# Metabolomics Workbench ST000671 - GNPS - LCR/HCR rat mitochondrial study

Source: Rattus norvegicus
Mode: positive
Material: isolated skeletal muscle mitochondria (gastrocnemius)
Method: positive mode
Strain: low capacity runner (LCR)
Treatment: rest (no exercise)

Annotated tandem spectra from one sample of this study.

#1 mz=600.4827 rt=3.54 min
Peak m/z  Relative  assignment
89.0606   3
121.0645  6         C8H9O+
133.0858  8
165.0907  10        C10H13O2+
177.1120  6
209.1171  6         C12H17O3+
233.1899  3
253.1440  2
271.1540  3
277.2161  11        C18H29O2+
315.1803  2
321.2415  3
359.2067  59        C18H31O7+
389.3424  2
471.3314  90        C26H47O7+ (C8H19N lost)
583.4568  40        C34H63O7+ (NH3 lost)
600.4825  100       C34H66NO7+ (precursor)
Likely formula C34H62O7 ([M+NH4]+, ion C34H66NO7+). Likely class: Benzene and substituted derivatives. Estimated probability 0.99.
Chance of each structure for C34H62O7 [M+NH4]+: CCCCCCCCOCCOCCOCCOCCOCCOCCOc1ccc(C(C)(C)CC(C)(C)C)cc1 (in silico) (10%); CC(C)(C)CC(C)(C)c1ccc(OCCOCCOCCOCCOCCOCCO)c(C(C)(C)CC(C)(C)C)c1 (in silico) (9%); none of these (81%)

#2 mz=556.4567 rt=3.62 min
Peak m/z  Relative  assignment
57.0726   2
89.0605   3
121.0649  7         C8H9O+
133.0863  7
165.0915  9         C10H13O2+
177.1127  2
209.1178  6         C12H17O3+
227.1276  2
233.1893  2
277.2153  5         C18H29O2+
315.1807  62        C16H27O6+
427.3058  75        C24H43O6+ (C8H19N lost)
539.4305  26        C32H59O6+ (NH3 lost)
556.4570  100       C32H62NO6+ (precursor)
Likely formula C32H58O6 ([M+NH4]+, ion C32H62NO6+). Likely class: Benzene and substituted derivatives. Estimated probability 0.99.
Chance of each structure for C32H58O6 [M+NH4]+: CCCCCCCCOCCOCCOCCOCCOCCOc1ccc(C(C)(C)CC(C)(C)C)cc1 (in silico) (13%); CCCCC(CC)COCCOCCOCCOCCOCCOc1ccc(C(C)(C)CC(C)(C)C)cc1 (in silico) (6%); none of these (81%)

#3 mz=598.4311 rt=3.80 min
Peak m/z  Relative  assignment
59.0622   3
405.3732  100       C27H49O2+ (C6H11NO6 lost)
429.3730  10        C29H49O2+ (C4H11NO6 lost)
470.3654  5         C30H48NO3+ (C3H12O5 lost)
470.3976  4
545.3870  6         C33H53O6+ (2 H2O + NH3 lost)
581.4097  6
598.4238  37
Likely formula C33H56O8 ([M+NH4]+, ion C33H60NO8+). Estimated probability 0.93.
Chance of each structure for C33H56O8 [M+NH4]+: CCCCCCCCCCCCCCCCCCCCCc1cc(O)cc(OC2OC(C(=O)O)C(O)C(O)C2O)c1 (in silico) (21%); none of these (79%)

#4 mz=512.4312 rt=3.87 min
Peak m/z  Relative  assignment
57.0725   2
89.0604   4
121.0645  13        C8H9O+
133.0857  5
165.0902  16        C10H13O2+
177.1120  3
209.1174  6         C12H17O3+
271.1540  96        C14H23O5+
383.2797  79        C22H39O5+ (C8H19N lost)
495.4063  17        C30H55O5+ (NH3 lost)
512.4321  100       C30H58NO5+ (precursor)
Likely formula C30H54O5 ([M+NH4]+, ion C30H58NO5+). Likely class: Benzene and substituted derivatives. Estimated probability 0.99.
Chance of each structure for C30H54O5 [M+NH4]+: CCCCCCCCOCCOCCOCCOCCOc1ccc(C(C)(C)CC(C)(C)C)cc1 (in silico) (13%); none of these (87%)

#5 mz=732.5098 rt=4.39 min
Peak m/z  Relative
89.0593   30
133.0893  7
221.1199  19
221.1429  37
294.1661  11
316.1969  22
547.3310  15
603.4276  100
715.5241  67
Not annotated.

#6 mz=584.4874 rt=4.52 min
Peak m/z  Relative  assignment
71.0872   1
89.0608   2
121.0651  3         C8H9O+
133.0854  5
165.0877  4
209.1163  2         C12H17O3+
253.1480  3
291.2246  2
315.1803  13        C16H27O6+
335.2689  3
427.3156  2
441.3209  39        C25H45O6+ (C9H21N lost)
567.4586  31        C34H63O6+ (NH3 lost)
584.4907  100       C34H66NO6+ (precursor)
Level 4: C34H62O6 | [M+NH4]+.

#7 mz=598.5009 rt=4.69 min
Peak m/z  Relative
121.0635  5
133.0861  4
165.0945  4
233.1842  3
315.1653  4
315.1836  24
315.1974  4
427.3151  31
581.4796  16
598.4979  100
Not annotated.

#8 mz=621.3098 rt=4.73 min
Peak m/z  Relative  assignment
159.0811  2
205.0415  2
213.1631  2
215.1432  5         C15H19O+
223.0522  16        C11H12O3P+
241.0627  2
241.1965  2
243.1746  2
271.2061  11        C19H27O+
279.1151  15
297.1248  2
335.1781  14
397.0603  6         C17H19O7P2+
433.1551  7         C19H31O7P2+ (C14H20 lost)
453.1235  25        C21H27O7P2+ (C12H24 lost)
509.1853  70        C25H35O7P2+ (C8H16 lost)
565.2479  42        C29H43O7P2+ (C4H8 lost)
621.3092  100       C33H51O7P2+ (precursor)
Likely formula C33H50O7P2 ([M+H]+, ion C33H51O7P2+). Likely class: Benzene and substituted derivatives. Estimated probability 0.95.
Chance of each structure for C33H50O7P2 [M+H]+: CC(C)(C)c1ccc(OP2OCC3(CO2)COP(=O)(Oc2ccc(C(C)(C)C)cc2C(C)(C)C)OC3)c(C(C)(C)C)c1 (30%); CC(C)(C)c1ccc(OP2(=O)OCC3(CO2)COP(=O)(c2ccc(C(C)(C)C)cc2C(C)(C)C)OC3)c(C(C)(C)C)c1 (in silico) (4%); none of these (66%)

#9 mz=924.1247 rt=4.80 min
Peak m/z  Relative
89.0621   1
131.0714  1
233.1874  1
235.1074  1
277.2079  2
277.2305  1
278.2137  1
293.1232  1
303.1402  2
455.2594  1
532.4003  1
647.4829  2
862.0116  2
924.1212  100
Not annotated.

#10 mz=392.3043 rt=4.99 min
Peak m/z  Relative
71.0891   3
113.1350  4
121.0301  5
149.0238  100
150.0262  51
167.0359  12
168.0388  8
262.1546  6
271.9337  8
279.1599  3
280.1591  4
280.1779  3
No annotation.

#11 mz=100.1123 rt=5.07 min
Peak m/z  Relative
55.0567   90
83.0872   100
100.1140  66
No annotation.

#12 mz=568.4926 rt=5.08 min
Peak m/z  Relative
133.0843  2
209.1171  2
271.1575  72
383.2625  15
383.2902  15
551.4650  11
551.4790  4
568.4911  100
Not annotated.

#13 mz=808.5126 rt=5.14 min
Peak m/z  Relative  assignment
623.5013  100
624.5013  5
649.5182  6         C43H69O4+ (CH6NO6P lost)
790.5397  4
808.5099  94        C44H75NO10P+ (precursor)
Level 3: PS 38:6 | C44H74NO10P | [M+H]+. Sum composition; the individual chains are not resolved.

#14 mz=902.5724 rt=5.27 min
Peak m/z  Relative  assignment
339.2881  7         C21H39O3+
625.5167  100
885.5466  17        C47H82O13P+ (NH3 lost)
902.5800  20        C47H85NO13P+ (precursor)
Likely formula C47H81O13P ([M+NH4]+, ion C47H85NO13P+). Likely class: Glycerophospholipids. Estimated probability 1.00.

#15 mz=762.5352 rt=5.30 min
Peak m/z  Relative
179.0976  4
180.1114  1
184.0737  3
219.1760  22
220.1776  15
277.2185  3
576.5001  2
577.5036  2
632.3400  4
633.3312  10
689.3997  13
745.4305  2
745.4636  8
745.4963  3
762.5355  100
Unassigned.

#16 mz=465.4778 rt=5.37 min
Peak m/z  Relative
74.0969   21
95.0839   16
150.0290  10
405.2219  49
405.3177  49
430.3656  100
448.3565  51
Unknown.

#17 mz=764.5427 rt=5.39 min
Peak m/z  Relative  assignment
575.5006  100       C37H67O4+ (C3H12NO6P lost)
747.5092  12
764.5346  24
PG 34:2, C40H75O10P, [M+NH4]+; phosphatidylglycerol (or its isomer BMP) by its class-specific fragments.

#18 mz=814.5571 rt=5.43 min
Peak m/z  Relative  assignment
208.0000  11        C5H7NO6P+
487.2100  2
544.3243  2
625.5214  100       C41H69O4+ (C3H12NO6P lost)
629.4913  8
629.5339  5         C37H73O7+ (C7H8NO3P lost)
645.4846  5
756.5477  4
797.5419  25
801.5295  3
814.5609  59        C44H81NO10P+ (precursor)
Lipid: PG 38:5 (C44H77O10P, [M+NH4]+). Sum composition; the individual chains are not resolved.

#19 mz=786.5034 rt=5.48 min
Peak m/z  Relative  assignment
354.2829  2
601.5172  13        C39H69O4+ (C6H4NO4P lost)
645.4868  96        C43H65O4+ (C2H8NO4P lost)
786.5105  100       C45H73NO8P+ (precursor)
PE 40:9, C45H72NO8P, [M+H]+; phosphatidylethanolamine by its class-specific fragments. Sum composition; the individual chains are not resolved.

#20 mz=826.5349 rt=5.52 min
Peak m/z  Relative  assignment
146.9839  1
184.0749  1         C12H10NO+
621.4778  1
625.5099  1
637.5105  2
643.4674  19
767.4620  17        C43H69NaO8P+ (C3H9N lost)
808.5886  3
826.5341  100       C46H78NNaO8P+ (precursor)
Likely formula C46H78NO8P ([M+Na]+, ion C46H78NNaO8P+). Likely class: Glycerophospholipids. Estimated probability 0.99.

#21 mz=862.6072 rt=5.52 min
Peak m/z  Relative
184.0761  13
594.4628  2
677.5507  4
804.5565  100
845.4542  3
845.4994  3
No annotation.

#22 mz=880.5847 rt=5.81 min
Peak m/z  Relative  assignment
184.0729  15        C5H15NO4P+
603.5328  74        C39H71O4+
780.5536  2
781.5536  2
863.5640  10        C45H84O13P+ (NH3 lost)
880.5846  100       C45H87NO13P+ (precursor)
Composition C45H87NO13P+; not identified further. Likely class: Glycerophospholipids. Estimated probability 1.00.

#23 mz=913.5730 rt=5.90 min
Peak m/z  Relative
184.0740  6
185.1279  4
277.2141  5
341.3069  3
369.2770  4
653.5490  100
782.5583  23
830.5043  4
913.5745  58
Lipid PI 40:5 (C49H85O13P, [M+H]+); chains and positions are not fixed. Estimated probability 0.93.

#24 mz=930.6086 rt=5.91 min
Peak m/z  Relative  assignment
653.5487  100
913.5764  15        C49H86O13P+ (NH3 lost)
930.6048  20        C49H89NO13P+ (precursor)
Likely formula C49H85O13P ([M+NH4]+, ion C49H89NO13P+). Likely class: Glycerophospholipids. Estimated probability 1.00.

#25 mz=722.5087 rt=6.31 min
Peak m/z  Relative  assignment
81.0746   1
129.0813  1
145.0998  2
171.1234  1
184.0718  7         C9H12O4+•
185.0759  1
201.1687  1
266.2847  1         C18H36N+
279.2647  1
285.2437  1
359.2586  29        C23H35O3+
364.2617  15
482.2744  3
497.3413  1
581.4897  8
704.4963  4
705.4551  1
722.5086  100       C41H73NO7P+ (precursor)
Composition C41H73NO7P+; not identified further. Likely class: Glycerophospholipids. Estimated probability 1.00.

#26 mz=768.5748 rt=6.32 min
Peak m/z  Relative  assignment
184.0721  3
327.2885  2
579.5331  100       C37H71O4+ (C3H12NO6P lost)
599.5039  14        C39H67O4+ (CH16NO6P lost)
626.5193  4
627.5233  16        C37H71O7+ (C3H12NO3P lost)
751.5474  6         C40H80O10P+ (NH3 lost)
759.5684  3
PG 34:0, C40H79O10P, [M+NH4]+; phosphatidylglycerol (or its isomer BMP) by its class-specific fragments. Sum composition; the individual chains are not resolved.

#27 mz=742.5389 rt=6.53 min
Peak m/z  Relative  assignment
184.0731  35        C5H15NO4P+
601.5167  100       C39H69O4+ (C2H8NO4P lost)
Composition C41H77NO8P+; not identified further. Likely class: Glycerophospholipids. Estimated probability 0.98.

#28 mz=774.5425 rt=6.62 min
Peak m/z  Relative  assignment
184.0732  3
292.3005  3
385.2738  88
390.2772  48
508.2821  7         C27H43NO6P+
633.5234  27        C43H69O3+ (C2H8NO4P lost)
756.5311  4         C45H75NO6P+ (H2O lost)
774.5426  100       C45H77NO7P+ (precursor)
Likely formula C45H76NO7P ([M+H]+, ion C45H77NO7P+). Likely class: Glycerophospholipids. Estimated probability 1.00.

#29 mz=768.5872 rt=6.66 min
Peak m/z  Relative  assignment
125.0000  1
184.0730  22        C5H15NO4P+
502.3257  1
626.5177  1
627.5299  18
760.5864  1
768.5850  100       C44H83NO7P+ (precursor)
ether phosphatidylcholine; PC O-36:4; C44H82NO7P; [M+H]+. Only the total of carbons and double bonds is known.
